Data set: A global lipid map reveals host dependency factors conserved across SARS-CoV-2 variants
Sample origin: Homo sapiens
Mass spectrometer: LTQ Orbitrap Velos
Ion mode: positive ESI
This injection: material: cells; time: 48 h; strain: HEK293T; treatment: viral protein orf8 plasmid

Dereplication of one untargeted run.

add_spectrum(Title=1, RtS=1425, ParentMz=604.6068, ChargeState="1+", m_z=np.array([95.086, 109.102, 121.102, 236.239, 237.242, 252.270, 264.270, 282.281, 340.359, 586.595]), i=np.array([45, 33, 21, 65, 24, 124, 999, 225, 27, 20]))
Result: [M+H-H2O]+ of Cer 18:1;O2/22:0, C40H79NO3 (rule-based lipid annotation).
Peaks:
  282.281 C18H36NO+
  264.270 C18H34N+
  252.270 C17H34N+
  236.239 C16H30N+
  95.086 C7H11+

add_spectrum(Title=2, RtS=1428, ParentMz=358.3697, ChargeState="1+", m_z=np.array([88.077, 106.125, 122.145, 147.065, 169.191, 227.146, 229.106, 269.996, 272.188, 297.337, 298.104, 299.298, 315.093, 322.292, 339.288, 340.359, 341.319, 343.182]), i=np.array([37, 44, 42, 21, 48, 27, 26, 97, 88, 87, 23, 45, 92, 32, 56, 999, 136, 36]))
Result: Ion formula C22H48NO2+; adduct and structure open. Confidence 0.98.
Peaks:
  340.359 C22H46NO+ (loss of H2O)

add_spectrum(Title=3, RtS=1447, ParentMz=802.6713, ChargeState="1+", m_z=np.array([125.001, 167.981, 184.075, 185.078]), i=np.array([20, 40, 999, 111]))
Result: Level 3: PC O-38:1 | C46H92NO7P | [M+H]+.
Peaks:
  184.075 C5H15NO4P+

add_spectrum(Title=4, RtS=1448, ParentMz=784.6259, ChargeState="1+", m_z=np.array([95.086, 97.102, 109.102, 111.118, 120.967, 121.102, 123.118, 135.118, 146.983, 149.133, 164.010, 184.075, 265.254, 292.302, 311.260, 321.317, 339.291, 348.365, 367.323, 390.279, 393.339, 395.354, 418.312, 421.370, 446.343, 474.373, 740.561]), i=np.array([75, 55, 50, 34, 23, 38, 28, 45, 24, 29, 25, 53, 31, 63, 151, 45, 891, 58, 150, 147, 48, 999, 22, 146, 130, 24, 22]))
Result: Lipid PE O-40:3 (C45H86NO7P, [M+H]+); chains and positions are not fixed. Confidence 0.99.
Peaks:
  446.343 C24H49NO4P+
  421.370 C27H49O3+
  395.354 C25H47O3+
  393.339 C25H45O3+
  390.279 C20H41NO4P+
  367.323 C23H43O3+
  348.365 C24H46N+
  339.291 C21H39O3+
  321.317 C22H41O+
  311.260 C19H35O3+
  292.302 C20H38N+
  184.075 C5H15NO4P+
  135.118 C10H15+
  109.102 C8H13+
  97.102 C7H13+
  95.086 C7H11+

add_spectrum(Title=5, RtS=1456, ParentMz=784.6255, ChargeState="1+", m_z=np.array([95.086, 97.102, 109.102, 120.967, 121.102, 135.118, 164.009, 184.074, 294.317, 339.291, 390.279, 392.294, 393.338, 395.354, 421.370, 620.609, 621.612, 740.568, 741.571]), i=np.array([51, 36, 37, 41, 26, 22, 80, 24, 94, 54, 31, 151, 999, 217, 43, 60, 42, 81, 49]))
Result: C45H87NO7P+; most likely C45H86NO7P as [M+H]+. No structure assigned. Likely class: Glycerophospholipids. Confidence 0.99.
Peaks:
  421.370 C27H49O3+
  395.354 C25H47O3+
  393.338 C25H45O3+
  392.294 C20H43NO4P+
  339.291 C21H39O3+
  294.317 C20H40N+
  95.086 C7H11+

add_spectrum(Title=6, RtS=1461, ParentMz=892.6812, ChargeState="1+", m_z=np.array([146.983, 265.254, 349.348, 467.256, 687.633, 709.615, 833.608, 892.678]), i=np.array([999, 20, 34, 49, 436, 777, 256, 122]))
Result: C50H96NNaO8P+; most likely C50H96NO8P as [M+Na]+. No structure assigned. Likely class: Glycerophospholipids. Confidence 0.98.
Peaks:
  892.678 precursor
  833.608 C47H87NaO8P+ (loss of C3H9N)
  687.633 C45H83O4+
  467.256 C23H41NaO6P+
  146.983 C2H5NaO4P+

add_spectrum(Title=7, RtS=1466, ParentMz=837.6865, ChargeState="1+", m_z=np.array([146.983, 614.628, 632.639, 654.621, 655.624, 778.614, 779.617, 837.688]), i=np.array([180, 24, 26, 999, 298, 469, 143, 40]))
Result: C47H95N2NaO6P+; most likely C47H95N2O6P as [M+Na]+. No structure assigned. Likely class: Sphingolipids. Confidence 0.99.
Peaks:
  837.688 precursor
  778.614 C44H86NNaO6P+ (loss of C3H9N)
  146.983 C2H5NaO4P+

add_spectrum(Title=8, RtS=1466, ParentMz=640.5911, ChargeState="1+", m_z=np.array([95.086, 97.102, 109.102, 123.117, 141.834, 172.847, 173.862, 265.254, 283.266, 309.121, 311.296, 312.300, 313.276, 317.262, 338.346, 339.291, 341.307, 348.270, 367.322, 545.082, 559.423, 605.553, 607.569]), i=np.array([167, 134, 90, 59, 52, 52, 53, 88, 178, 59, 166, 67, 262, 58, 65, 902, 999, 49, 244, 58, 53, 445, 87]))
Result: DG 18:0_18:1, C39H74O5, [M+NH4]+; diacylglycerol by its class-specific fragments.
Peaks:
  605.553 C39H73O4+ (loss of H2O + NH3)
  367.322 C23H43O3+
  341.307 C21H41O3+
  339.291 C21H39O3+
  313.276 C19H37O3+
  311.296 C20H39O2+
  265.254 C18H33O+
  123.117 C9H15+
  109.102 C8H13+
  97.102 C7H13+
  95.086 C7H11+

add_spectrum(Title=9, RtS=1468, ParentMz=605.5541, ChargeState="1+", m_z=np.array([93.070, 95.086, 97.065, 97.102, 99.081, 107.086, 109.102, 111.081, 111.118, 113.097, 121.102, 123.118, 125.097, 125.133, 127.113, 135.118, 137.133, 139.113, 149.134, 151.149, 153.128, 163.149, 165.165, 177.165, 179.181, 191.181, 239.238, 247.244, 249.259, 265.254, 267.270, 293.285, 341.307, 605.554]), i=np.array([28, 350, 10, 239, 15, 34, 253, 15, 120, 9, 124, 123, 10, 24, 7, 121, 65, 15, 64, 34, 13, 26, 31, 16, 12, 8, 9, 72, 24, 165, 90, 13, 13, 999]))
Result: Ion formula C39H73O4+; adduct and structure open. Likely class: Glycerolipids. Confidence 0.96.
Peaks:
  605.554 precursor
  267.270 C18H35O+
  265.254 C18H33O+
  249.259 C18H33+
  247.244 C18H31+
  177.165 C13H21+
  165.165 C12H21+
  163.149 C12H19+
  151.149 C11H19+
  149.134 C11H17+
  139.113 C9H15O+
  137.133 C10H17+
  135.118 C10H15+
  125.133 C9H17+
  123.118 C9H15+
  121.102 C9H13+
  111.118 C8H15+
  111.081 C7H11O+
  109.102 C8H13+
  107.086 C8H11+
  99.081 C6H11O+
  97.102 C7H13+
  95.086 C7H11+
  93.070 C7H9+

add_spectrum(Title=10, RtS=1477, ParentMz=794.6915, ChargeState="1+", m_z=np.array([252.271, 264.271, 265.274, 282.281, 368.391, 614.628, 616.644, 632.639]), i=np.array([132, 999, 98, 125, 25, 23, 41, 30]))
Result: C48H92NO7+; most likely C48H93NO8 as [M+H-H2O]+. No structure assigned. Likely class: Sphingolipids. Confidence 0.99.
Peaks:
  616.644 C42H82NO+ (loss of C6H10O6)
  282.281 C18H36NO+
  264.271 C18H34N+
  252.271 C17H34N+

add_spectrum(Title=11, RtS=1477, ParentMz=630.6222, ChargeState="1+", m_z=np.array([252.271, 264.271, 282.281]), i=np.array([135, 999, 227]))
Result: Head-group and chain ions give ceramide: Cer 18:1;O2/24:1, C42H81NO3, [M+H-H2O]+.
Peaks:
  282.281 C18H36NO+
  264.271 C18H34N+
  252.271 C17H34N+

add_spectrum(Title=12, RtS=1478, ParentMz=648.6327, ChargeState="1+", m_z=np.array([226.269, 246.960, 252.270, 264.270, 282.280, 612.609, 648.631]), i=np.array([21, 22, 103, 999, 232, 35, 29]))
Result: Level 3: Cer 18:1;O2/24:1 | C42H81NO3 | [M+H]+.
Peaks:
  648.631 precursor
  282.280 C18H36NO+
  264.270 C18H34N+
  252.270 C17H34N+
